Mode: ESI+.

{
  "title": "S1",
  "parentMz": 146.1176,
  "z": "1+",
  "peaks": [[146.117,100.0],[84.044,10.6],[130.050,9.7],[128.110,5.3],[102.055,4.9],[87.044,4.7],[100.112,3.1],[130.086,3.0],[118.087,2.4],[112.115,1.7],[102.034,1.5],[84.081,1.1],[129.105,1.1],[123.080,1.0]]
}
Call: Ion formula C7H16NO2+; adduct and structure open. (p = 0.97). Retention time: 18 s.
Assigned peaks: 84.044: C4H6NO+ loss of C3H10O; 84.081: C5H10N+ loss of C2H6O2; 87.044: C4H7O2+ loss of C3H9N; 100.112: C6H14N+ loss of CH2O2; 102.055: C4H8NO2+ loss of C3H8; 118.087: C5H12NO2+ loss of C2H4; 130.086: C6H12NO2+ loss of CH4; 146.117: C7H16NO2+ (precursor)

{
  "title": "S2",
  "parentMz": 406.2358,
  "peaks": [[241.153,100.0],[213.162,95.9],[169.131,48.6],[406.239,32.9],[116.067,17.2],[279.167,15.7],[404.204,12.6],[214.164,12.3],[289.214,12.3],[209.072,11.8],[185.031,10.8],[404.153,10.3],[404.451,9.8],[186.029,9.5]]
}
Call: No annotation. Retention time: 194 s.

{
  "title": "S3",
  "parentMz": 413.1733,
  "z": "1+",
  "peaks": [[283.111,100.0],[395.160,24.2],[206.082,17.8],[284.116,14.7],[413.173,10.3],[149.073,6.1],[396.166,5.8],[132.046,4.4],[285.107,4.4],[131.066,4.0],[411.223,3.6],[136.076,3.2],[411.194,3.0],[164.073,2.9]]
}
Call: C19H29N2O6S+; most likely C19H28N2O6S as [M+H]+. No structure assigned. (p = 0.95). Retention time: 167 s.
Ranked candidates for C19H28N2O6S [M+H]+: CC(C)(CO)C(O)C(=O)NCCC(=O)NCCSC(=O)Cc1ccc(O)cc1 (in silico) (0.19); something else (0.81)
Assigned peaks: 206.082: C11H12NO3+; 283.111: C13H19N2O3S+ loss of C6H10O3; 285.107: C12H17N2O6+ loss of C7H12S; 413.173: C19H29N2O6S+ (precursor)

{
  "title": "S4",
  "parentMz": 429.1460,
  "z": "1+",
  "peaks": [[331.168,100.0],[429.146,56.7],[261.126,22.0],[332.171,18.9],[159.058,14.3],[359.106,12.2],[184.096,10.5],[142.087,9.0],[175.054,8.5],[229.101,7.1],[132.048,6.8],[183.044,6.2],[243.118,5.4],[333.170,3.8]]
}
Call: C15H30N2O8PS+; most likely C15H29N2O8PS as [M+H]+. No structure assigned. (p = 0.90). Retention time: 140 s.
Ranked candidates for C15H29N2O8PS [M+H]+: butanoyl-4'-phosphopantetheine, CCCC(=O)SCCNC(=O)CCNC(=O)C(O)C(C)(C)COP(=O)(O)O (0.48); something else (0.52)
Assigned peaks: 132.048: C5H10NOS+; 142.087: C7H12NO2+; 159.058: C6H11N2OS+; 184.096: C9H14NO3+; 331.168: C15H27N2O4S+ loss of H3PO4; 429.146: C15H30N2O8PS+ (precursor)

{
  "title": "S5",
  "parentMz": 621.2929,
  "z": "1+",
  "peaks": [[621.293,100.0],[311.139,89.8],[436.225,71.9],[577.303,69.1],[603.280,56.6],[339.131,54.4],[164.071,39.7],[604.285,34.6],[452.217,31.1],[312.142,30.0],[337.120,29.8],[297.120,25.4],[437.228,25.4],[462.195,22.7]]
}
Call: C33H41N4O8+; most likely C33H40N4O8 as [M+H]+. No structure assigned. (p = 0.95). Retention time: 210 s.
Assigned peaks: 164.071: C9H10NO2+; 297.120: C12H17N4O5+; 311.139: C18H19N2O3+; 337.120: C22H15N3O+•; 339.131: C14H19N4O6+; 452.217: C25H30N3O5+ loss of C8H11NO3; 462.195: C30H26N2O3+•; 577.303: C32H41N4O6+ loss of CO2; 603.280: C33H39N4O7+ loss of H2O; 621.293: C33H41N4O8+ (precursor)

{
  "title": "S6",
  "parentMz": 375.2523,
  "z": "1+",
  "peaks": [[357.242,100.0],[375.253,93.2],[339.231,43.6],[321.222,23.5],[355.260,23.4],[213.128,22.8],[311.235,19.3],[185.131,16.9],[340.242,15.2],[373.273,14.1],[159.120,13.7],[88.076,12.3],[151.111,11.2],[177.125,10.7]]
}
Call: Ion formula C23H35O4+; adduct and structure open. (p = 0.99). Retention time: 232 s.
Ranked candidates for C23H34O4 [M+H]+: CC12CCC(O)CC1CCC1C2CC(O)C2(C)C(C3=CC(=O)OC3)CCC12 (0.10); CCC(C1=CC(=O)OC1)C1(C)CCC2C(CCC3CC(O)CCC32C)C1=O (0.04); Digitoxigenin, CC12CCC(O)CC1CCC1C2CCC2(C)C(C3=CC(=O)OC3)CCC12O (0.03); something else (0.83)
Assigned peaks: 151.111: C10H15O+; 213.128: C15H17O+ loss of C8H18O3; 321.222: C23H29O+ loss of 3 H2O; 339.231: C23H31O2+ loss of 2 H2O; 357.242: C23H33O3+ loss of H2O; 375.253: C23H35O4+ (precursor)

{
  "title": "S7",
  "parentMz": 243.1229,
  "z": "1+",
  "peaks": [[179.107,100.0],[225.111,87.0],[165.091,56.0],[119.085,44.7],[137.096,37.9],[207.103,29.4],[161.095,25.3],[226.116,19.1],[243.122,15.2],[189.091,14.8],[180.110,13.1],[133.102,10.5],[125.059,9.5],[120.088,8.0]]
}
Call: C12H19O5+; most likely C12H18O5 as [M+H]+. No structure assigned. (p = 0.97). Retention time: 132 s.
Ranked candidates for C12H18O5 [M+H]+: O=C(O)CCC12CCCCC1(O)OC(=O)CC2 (0.10); O=C(O)CCC1(CCC(=O)O)CCCCC1=O (0.09); O=C(O)CCCCC1C(=O)CCC1CC(=O)O (in silico) (0.07); CC1CCC(CC(=O)O)C(CCC(=O)O)C1=O (0.05); 3-[3-(2-carboxyethyl)-2-oxocyclohexyl]propanoic acid, O=C(O)CCC1CCCC(CCC(=O)O)C1=O (0.04); something else (0.65)
Assigned peaks: 119.085: C9H11+ loss of C3H8O5; 125.059: C7H9O2+ loss of C5H10O3; 133.102: C10H13+ loss of C2H6O5; 137.096: C9H13O+ loss of C3H6O4; 161.095: C11H13O+ loss of CH6O4; 165.091: C10H13O2+ loss of C2H6O3; 179.107: C11H15O2+ loss of CH2O2 + H2O; 189.091: C12H13O2+ loss of 3 H2O; 243.122: C12H19O5+ (precursor)

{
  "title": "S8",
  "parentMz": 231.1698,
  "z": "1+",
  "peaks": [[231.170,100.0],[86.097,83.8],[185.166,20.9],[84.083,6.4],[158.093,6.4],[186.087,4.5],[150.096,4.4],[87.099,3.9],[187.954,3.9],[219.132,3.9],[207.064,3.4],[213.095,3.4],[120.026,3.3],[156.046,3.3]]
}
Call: C11H23N2O3+; most likely C11H22N2O3 as [M+H]+. No structure assigned. (p = 0.95). Retention time: 74 s.
Ranked candidates for C11H22N2O3 [M+H]+: H-Ile-Val-OH, CCC(C)C(N)C(=O)NC(C(=O)O)C(C)C (0.19); Leucylvaline, CC(C)CC(N)C(=O)NC(C(=O)O)C(C)C (0.07); something else (0.74)
Assigned peaks: 86.097: C5H12N+ loss of C6H11NO3; 231.170: C11H23N2O3+ (precursor)

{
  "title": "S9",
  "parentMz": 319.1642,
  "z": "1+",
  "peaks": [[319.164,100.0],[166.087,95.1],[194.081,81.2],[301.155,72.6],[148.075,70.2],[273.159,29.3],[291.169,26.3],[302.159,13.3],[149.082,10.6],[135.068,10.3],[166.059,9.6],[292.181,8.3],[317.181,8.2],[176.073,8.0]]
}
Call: C17H23N2O4+; most likely C17H22N2O4 as [M+H]+. No structure assigned. (p = 0.93). Retention time: 190 s.
Assigned peaks: 135.068: C8H9NO+•; 148.075: C9H10NO+ loss of C8H13NO3; 149.082: C6H13O4+ loss of C11H10N2; 166.087: C9H12NO2+ loss of C8H11NO2; 194.081: C10H12NO3+ loss of C7H11NO; 273.159: C16H21N2O2+ loss of CH2O2; 301.155: C17H21N2O3+ loss of H2O; 319.164: C17H23N2O4+ (precursor)

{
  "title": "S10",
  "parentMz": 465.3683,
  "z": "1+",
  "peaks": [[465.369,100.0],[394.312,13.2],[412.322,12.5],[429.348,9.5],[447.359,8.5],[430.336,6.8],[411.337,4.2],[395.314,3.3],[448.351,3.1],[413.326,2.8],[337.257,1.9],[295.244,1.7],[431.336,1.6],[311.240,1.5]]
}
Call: [M+H]+ of C27H48N2O4: 1,3-diaminopropane-CA, CC(CCC(=O)NCCCN)C1CCC2C3C(O)CC4CC(O)CCC4(C)C3CC(O)C12C, or an isomer much like it. (p = 0.91). Retention time: 242 s.
Ranked candidates for C27H48N2O4 [M+H]+: 1,3-diaminopropane-CA, CC(CCC(=O)NCCCN)C1CCC2C3C(O)CC4CC(O)CCC4(C)C3CC(O)C12C (0.35); CC(CCC(=O)NCCCN)C1CCC2C3C(O)C(O)C4CC(O)CCC4(C)C3CCC12C (in silico) (0.03); something else (0.62)
Assigned peaks: 394.312: C27H40NO+ loss of H9NO3; 411.337: C27H43N2O+ loss of 3 H2O; 412.322: C27H42NO2+ loss of 2 H2O + NH3; 429.348: C27H45N2O2+ loss of 2 H2O; 447.359: C27H47N2O3+ loss of H2O; 465.369: C27H49N2O4+ (precursor)

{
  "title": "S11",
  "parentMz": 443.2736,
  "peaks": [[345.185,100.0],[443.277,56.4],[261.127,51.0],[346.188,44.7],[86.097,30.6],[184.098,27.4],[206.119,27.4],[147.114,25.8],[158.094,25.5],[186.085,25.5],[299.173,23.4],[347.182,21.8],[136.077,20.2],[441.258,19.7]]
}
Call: Unassigned. Retention time: 176 s.

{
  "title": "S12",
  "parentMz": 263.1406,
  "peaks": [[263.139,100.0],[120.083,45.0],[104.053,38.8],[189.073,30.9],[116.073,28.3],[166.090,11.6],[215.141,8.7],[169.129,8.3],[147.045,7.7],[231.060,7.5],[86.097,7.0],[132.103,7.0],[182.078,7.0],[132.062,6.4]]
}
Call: Not annotated. Retention time: 102 s.

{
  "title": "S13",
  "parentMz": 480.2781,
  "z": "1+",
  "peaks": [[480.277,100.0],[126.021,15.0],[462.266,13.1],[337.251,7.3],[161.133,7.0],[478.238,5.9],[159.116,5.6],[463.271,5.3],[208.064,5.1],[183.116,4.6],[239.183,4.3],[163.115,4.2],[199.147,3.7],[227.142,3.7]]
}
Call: Ion formula C26H42NO5S+; adduct and structure open. Likely class: Steroids and steroid derivatives. (p = 0.96). Retention time: 206 s.
Assigned peaks: 126.021: C2H8NO3S+; 159.116: C12H15+; 161.133: C12H17+; 163.115: C8H19OS+; 208.064: C7H14NO4S+; 227.142: C16H19O+; 239.183: C15H27S+; 337.251: C24H33O+ loss of C2H9NO4S; 462.266: C26H40NO4S+ loss of H2O; 480.277: C26H42NO5S+ (precursor)

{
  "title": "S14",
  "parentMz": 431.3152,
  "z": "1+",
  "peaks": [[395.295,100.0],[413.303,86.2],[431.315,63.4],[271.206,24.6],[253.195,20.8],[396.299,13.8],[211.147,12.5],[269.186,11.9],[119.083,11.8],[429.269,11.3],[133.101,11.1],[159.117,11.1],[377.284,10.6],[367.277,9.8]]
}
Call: Ion formula C27H43O4+; adduct and structure open. (p = 1.00). Retention time: 248 s.
Assigned peaks: 133.101: C10H13+; 159.117: C12H15+; 211.147: C16H19+; 253.195: C19H25+ loss of C8H18O4; 271.206: C19H27O+ loss of C8H16O3; 377.284: C27H37O+ loss of 3 H2O; 395.295: C27H39O2+ loss of 2 H2O; 431.315: C27H43O4+ (precursor)

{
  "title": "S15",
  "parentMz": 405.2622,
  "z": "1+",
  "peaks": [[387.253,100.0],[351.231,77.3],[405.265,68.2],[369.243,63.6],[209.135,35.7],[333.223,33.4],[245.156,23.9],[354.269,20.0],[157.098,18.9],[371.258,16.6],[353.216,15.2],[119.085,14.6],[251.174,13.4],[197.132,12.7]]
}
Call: Ion formula C24H37O5+; adduct and structure open. (p = 0.90). Retention time: 239 s.
Ranked candidates for C24H36O5 [M+H]+: 2beta,3beta-Dihydroxy-6-oxo-5alpha-chol-7-en-24-oic acid, CC(CCC(=O)O)C1CCC2C3=CC(=O)C4CC(O)C(O)CC4(C)C3CCC21C (0.15); 3alpha,12alpha-Dihydroxy-6-oxo-5beta-chol-7-en-24-oic Acid, CC(CCC(=O)O)C1CCC2C3=CC(=O)C4CC(O)CCC4(C)C3CC(O)C21C (0.06); 3a-7,12-diketo-cholanic-acid, CC(CCC(=O)O)C1CCC2C3C(=O)CC4CC(O)CCC4(C)C3CC(=O)C12C (0.03); something else (0.76)
Assigned peaks: 119.085: C9H11+; 197.132: C15H17+; 333.223: C24H29O+ loss of H8O4; 351.231: C24H31O2+ loss of 3 H2O; 369.243: C24H33O3+ loss of 2 H2O; 387.253: C24H35O4+ loss of H2O; 405.265: C24H37O5+ (precursor)

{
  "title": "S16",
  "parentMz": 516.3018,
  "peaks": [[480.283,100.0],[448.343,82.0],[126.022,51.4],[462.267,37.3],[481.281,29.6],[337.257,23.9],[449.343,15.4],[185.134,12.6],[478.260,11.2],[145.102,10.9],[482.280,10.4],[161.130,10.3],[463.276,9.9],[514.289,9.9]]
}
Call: No confident match or formula. Retention time: 217 s.

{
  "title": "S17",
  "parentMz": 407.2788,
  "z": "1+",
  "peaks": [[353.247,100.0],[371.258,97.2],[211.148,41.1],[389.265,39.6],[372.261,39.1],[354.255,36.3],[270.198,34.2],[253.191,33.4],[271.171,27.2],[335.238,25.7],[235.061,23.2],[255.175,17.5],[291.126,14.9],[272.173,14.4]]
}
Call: Ion formula C24H39O5+; adduct and structure open. (p = 1.00). Retention time: 200 s.
Assigned peaks: 211.148: C16H19+ loss of C8H20O5; 270.198: C19H26O+•; 335.238: C24H31O+ loss of H8O4; 353.247: C24H33O2+ loss of 3 H2O; 354.255: C24H34O2+•; 371.258: C24H35O3+ loss of 2 H2O

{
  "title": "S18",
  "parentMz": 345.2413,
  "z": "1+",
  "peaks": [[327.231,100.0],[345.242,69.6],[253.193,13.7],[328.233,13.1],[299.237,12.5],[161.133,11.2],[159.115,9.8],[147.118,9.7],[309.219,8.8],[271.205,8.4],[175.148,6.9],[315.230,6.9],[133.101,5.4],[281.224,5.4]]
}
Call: Ion formula C22H33O3+; adduct and structure open. (p = 1.00). Retention time: 244 s.
Assigned peaks: 133.101: C10H13+; 161.133: C12H17+ loss of C10H16O3; 175.148: C13H19+ loss of C9H14O3; 271.205: C19H27O+ loss of C3H6O2; 299.237: C21H31O+ loss of CH2O2; 327.231: C22H31O2+ loss of H2O; 345.242: C22H33O3+ (precursor)

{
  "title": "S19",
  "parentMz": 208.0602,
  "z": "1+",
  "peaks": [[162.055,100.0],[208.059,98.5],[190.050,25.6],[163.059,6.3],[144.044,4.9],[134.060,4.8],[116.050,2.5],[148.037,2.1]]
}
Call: C10H10NO4+; most likely C10H9NO4 as [M+H]+. No structure assigned. (p = 0.98). Retention time: 95 s.
Ranked candidates for C10H9NO4 [M+H]+: 2-(6-hydroxy-2-oxo-1,3-dihydroindol-3-yl)acetic acid, O=C(O)CC1C(=O)Nc2cc(O)ccc21 (0.08); 2-(7-hydroxy-2-oxo-1,3-dihydroindol-3-yl)acetic acid, O=C(O)CC1C(=O)Nc2c(O)cccc21 (0.07); 2-(5-hydroxy-2-oxo-1,3-dihydroindol-3-yl)acetic acid, O=C(O)CC1C(=O)Nc2ccc(O)cc21 (in silico) (0.05); something else (0.80)
Assigned peaks: 134.060: C8H8NO+ loss of C2H2O3; 144.044: C9H6NO+ loss of CH2O2 + H2O; 162.055: C9H8NO2+ loss of CH2O2; 190.050: C10H8NO3+ loss of H2O; 208.059: C10H10NO4+ (precursor)

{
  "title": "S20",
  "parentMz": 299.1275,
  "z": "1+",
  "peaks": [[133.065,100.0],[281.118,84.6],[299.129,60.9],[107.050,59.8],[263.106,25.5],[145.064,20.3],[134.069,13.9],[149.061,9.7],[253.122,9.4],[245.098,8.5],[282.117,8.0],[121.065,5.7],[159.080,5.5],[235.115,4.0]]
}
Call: C18H18O4, seen as [M+H]+. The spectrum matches Enterolactone, O=C1OCC(Cc2cccc(O)c2)C1Cc1cccc(O)c1 (MSI level 2). Retention time: 248 s.
Assigned peaks: 107.050: C7H7O+ loss of C11H12O3; 121.065: C8H9O+ loss of C10H10O3; 133.065: C9H9O+ loss of C9H10O3; 159.080: C11H11O+ loss of C7H8O3; 253.122: C17H17O2+ loss of CH2O2; 263.106: C18H15O2+ loss of 2 H2O; 281.118: C18H17O3+ loss of H2O; 299.129: C18H19O4+ (precursor)

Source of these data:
Species: Mus musculus
Mass spectrometer: maXis
Study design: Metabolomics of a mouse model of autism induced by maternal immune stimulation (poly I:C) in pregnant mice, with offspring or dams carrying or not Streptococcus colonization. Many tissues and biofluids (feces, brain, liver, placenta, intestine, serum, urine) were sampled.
Run details: treatment: poly I:C, no Streptococcus; material: cecum
Data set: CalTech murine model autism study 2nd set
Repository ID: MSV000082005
